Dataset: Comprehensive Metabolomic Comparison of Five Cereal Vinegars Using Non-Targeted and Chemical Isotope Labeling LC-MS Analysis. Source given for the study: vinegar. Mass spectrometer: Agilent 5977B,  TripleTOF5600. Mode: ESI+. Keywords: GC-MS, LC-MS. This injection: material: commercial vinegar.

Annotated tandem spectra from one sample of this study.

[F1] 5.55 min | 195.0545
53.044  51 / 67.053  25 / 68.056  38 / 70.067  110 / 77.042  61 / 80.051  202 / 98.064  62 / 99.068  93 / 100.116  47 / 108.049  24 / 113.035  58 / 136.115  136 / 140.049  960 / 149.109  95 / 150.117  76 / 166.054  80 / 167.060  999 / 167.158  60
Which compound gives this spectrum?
Composition C12H7N2O+; not identified further. Another ion of the same compound would help confirm this.
Annotated peaks: 167.060: C11H7N2+ (CO lost) | 140.049: C10H6N+ (C2HNO lost)

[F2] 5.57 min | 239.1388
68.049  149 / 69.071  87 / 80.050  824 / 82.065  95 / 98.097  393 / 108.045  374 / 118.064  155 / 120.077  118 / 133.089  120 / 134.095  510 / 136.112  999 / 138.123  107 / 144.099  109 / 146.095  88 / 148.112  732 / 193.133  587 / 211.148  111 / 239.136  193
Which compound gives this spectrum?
Ion C12H19N2O3+, likely [M+H]+ of C12H18N2O3; structure open.
Annotated peaks: 193.133: C11H17N2O+ (CH2O2 lost) | 148.112: C10H14N+ (C2H5NO3 lost) | 136.112: C9H14N+ (C3H5NO3 lost) | 134.095: C9H12N+ (C3H7NO3 lost) | 108.045: C6H6NO+ (C6H13NO2 lost) | 98.097: C6H12N+ (C6H7NO3 lost) | 82.065: C5H8N+ (C7H11NO3 lost) | 80.050: C5H6N+ (C7H13NO3 lost) | 68.049: C4H6N+ (C8H13NO3 lost)

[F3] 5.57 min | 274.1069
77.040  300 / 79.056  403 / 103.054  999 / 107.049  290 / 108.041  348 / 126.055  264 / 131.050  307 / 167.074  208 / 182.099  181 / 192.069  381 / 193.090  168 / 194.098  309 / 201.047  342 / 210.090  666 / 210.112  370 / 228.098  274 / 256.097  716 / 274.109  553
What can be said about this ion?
Ion C15H16NO4+, likely [M+H]+ of C15H15NO4; structure open. Class: Phenylpropanoic acids.
Annotated peaks: 274.109: C15H16NO4+ (precursor) | 256.097: C15H14NO3+ (H2O lost) | 210.090: C14H12NO+ (CH2O2 + H2O lost) | 131.050: C9H7O+ (C6H9NO3 lost) | 126.055: C6H8NO2+ (C9H8O2 lost) | 107.049: C7H7O+ (C8H9NO3 lost) | 103.054: C8H7+ (C7H9NO4 lost) | 77.040: C6H5+ (C9H11NO4 lost)
